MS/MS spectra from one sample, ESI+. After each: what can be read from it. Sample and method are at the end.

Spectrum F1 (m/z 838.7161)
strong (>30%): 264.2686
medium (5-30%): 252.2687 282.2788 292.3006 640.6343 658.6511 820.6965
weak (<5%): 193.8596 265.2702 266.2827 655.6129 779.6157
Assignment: [M+H]+ of HexCer 18:1;O2/26:1, C50H95NO8 (rule-based lipid annotation).
Fragment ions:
658.6511: C44H84NO2+ (C6H12O6 lost)
292.3006: C20H38N+
282.2788: C18H36NO+
264.2686: C18H34N+
252.2687: C17H34N+

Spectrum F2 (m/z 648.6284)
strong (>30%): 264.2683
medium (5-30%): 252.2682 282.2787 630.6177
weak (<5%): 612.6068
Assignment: Head-group and chain ions give ceramide: Cer 18:1;O2/24:1, C42H81NO3, [M+H]+.
Fragment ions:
630.6177: C42H80NO2+ (H2O lost)
282.2787: C18H36NO+
264.2683: C18H34N+
252.2682: C17H34N+

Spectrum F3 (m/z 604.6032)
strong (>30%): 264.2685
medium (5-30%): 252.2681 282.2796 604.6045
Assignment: ceramide; Cer 18:1;O2/22:0; C40H79NO3; [M+H-H2O]+. Double-bond positions are not determined.
Fragment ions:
604.6045: C40H78NO2+ precursor
282.2796: C18H36NO+
264.2685: C18H34N+
252.2681: C17H34N+

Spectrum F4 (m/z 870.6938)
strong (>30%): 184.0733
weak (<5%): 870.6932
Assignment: Likely formula C50H96NO8P ([M+H]+, ion C50H97NO8P+). Likely class: Glycerophospholipids.
Fragment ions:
870.6932: C50H97NO8P+ precursor
184.0733: C5H15NO4P+

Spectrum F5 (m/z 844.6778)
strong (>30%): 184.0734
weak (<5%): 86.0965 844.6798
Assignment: Likely formula C48H94NO8P ([M+H]+, ion C48H95NO8P+). Likely class: Glycerophospholipids.
Fragment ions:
844.6798: C48H95NO8P+ precursor
184.0734: C5H15NO4P+

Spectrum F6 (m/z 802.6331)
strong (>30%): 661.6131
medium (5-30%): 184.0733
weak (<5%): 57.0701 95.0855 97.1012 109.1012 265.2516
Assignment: The ion is C45H89NO8P+. Likely class: Glycerophospholipids.
Fragment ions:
661.6131: C43H81O4+ (C2H8NO4P lost)
184.0733: C5H15NO4P+

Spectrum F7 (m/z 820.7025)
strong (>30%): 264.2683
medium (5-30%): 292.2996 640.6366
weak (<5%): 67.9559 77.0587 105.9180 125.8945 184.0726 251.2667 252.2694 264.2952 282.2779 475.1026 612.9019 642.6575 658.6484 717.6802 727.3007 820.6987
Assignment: Likely formula C50H95NO8 ([M+H-H2O]+, ion C50H94NO7+). Likely class: Sphingolipids.
Fragment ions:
820.6987: C50H94NO7+ precursor
642.6575: C44H84NO+ (C6H10O6 lost)
292.2996: C20H38N+
264.2683: C18H34N+

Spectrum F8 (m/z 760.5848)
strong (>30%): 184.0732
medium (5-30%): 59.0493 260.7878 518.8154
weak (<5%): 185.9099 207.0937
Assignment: PC 34:1, C42H82NO8P, [M+H]+; phosphatidylcholine by its class-specific fragments.
Fragment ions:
184.0732: C5H15NO4P+
59.0493: C3H7O+

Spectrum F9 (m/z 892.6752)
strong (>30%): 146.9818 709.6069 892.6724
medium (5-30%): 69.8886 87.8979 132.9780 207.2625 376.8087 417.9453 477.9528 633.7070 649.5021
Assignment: Lipid PC 42:2 (C50H96NO8P, [M+Na]+); chains and positions are not fixed. This ion alone may not settle the call.
Fragment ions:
892.6724: C50H96NNaO8P+ precursor
146.9818: C2H5NaO4P+

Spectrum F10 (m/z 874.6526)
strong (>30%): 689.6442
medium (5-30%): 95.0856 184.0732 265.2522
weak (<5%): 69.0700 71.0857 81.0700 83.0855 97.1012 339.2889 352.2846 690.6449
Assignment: PS 42:1, C48H92NO10P, [M+H]+; phosphatidylserine by its class-specific fragments.
Fragment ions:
689.6442: C45H85O4+ (C3H8NO6P lost)
265.2522: C18H33O+
97.1012: C7H13+
95.0856: C7H11+

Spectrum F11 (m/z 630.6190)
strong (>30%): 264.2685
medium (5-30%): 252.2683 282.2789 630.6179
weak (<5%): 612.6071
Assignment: The ion is C42H80NO2+. Likely class: Sphingolipids.
Fragment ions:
630.6179: C42H80NO2+ precursor
282.2789: C18H36NO+
264.2685: C18H34N+
252.2683: C17H34N+

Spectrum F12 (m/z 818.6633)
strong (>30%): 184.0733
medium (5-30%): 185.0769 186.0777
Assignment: Likely formula C46H92NO8P ([M+H]+, ion C46H93NO8P+). Likely class: Glycerophospholipids.
Fragment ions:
184.0733: C5H15NO4P+

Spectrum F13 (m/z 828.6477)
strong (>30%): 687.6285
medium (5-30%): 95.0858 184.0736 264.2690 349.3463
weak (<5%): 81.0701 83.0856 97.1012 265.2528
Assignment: The ion is C47H91NO8P+. Likely class: Glycerophospholipids.
Fragment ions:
687.6285: C45H83O4+ (C2H8NO4P lost)
349.3463: C24H45O+
264.2690: C18H34N+
184.0736: C5H15NO4P+
95.0858: C7H11+

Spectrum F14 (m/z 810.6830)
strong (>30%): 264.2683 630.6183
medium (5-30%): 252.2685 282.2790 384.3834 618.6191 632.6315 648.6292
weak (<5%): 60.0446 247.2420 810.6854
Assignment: hexosylceramide; HexCer 18:1;O2/24:1; C48H91NO8; [M+H]+.
Fragment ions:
810.6854: C48H92NO8+ precursor
648.6292: C42H82NO3+ (C6H10O5 lost)
632.6315: C42H82NO2+ (C6H10O6 lost)
630.6183: C42H80NO2+ (C6H12O6 lost)
618.6191: C41H80NO2+ (C7H12O6 lost)
384.3834: C24H50NO2+
282.2790: C18H36NO+
264.2683: C18H34N+
252.2685: C17H34N+

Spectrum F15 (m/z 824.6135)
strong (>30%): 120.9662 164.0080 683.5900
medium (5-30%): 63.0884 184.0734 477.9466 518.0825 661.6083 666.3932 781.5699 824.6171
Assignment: The ion is C45H88NNaO8P+. Likely class: Glycerophospholipids.
Fragment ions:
824.6171: C45H88NNaO8P+ precursor
781.5699: C43H83NaO8P+ (C2H5N lost)
661.6083: C41H82NaO4+ (C4H6NO4P lost)
164.0080: C2H8NNaO4P+

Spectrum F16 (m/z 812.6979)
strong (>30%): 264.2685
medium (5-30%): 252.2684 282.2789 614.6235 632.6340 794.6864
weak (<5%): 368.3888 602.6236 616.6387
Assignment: [M+H]+ of HexCer 18:1;O2/24:0, C48H93NO8 (rule-based lipid annotation).
Fragment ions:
794.6864: C48H92NO7+ (H2O lost)
632.6340: C42H82NO2+ (C6H12O6 lost)
614.6235: C42H80NO+ (C6H14O7 lost)
282.2789: C18H36NO+
264.2685: C18H34N+
252.2684: C17H34N+

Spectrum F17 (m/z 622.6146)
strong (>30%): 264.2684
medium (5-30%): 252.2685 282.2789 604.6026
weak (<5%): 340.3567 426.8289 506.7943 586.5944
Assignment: Level 3: Cer 18:1;O2/22:0 | C40H79NO3 | [M+H]+.
Fragment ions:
604.6026: C40H78NO2+ (H2O lost)
282.2789: C18H36NO+
264.2684: C18H34N+
252.2685: C17H34N+

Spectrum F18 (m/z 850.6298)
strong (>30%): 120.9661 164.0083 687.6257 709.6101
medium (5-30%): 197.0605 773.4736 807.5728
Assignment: Lipid PE 42:2 (C47H90NO8P, [M+Na]+); chains and positions are not fixed.
Fragment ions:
807.5728: C44H83NNaO8P+•
709.6101: C45H82NaO4+ (C2H8NO4P lost)
197.0605: C13H9O2+
164.0083: C2H8NNaO4P+

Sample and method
Organism: Homo sapiens
Acquired on: Thermo Q Exactive Orbitrap
Study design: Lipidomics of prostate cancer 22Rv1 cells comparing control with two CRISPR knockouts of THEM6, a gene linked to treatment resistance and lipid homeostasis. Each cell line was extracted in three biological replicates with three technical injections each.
This injection: strain: 22Rv1; extract: butanol-methanol 1:1; genotype: THEM6 knockout 1 (CRISPR); material: prostate cancer cells; chromatography: Reversed phase; Acquity CSH C18 (100 x 2.1mm, 1.7um)
Data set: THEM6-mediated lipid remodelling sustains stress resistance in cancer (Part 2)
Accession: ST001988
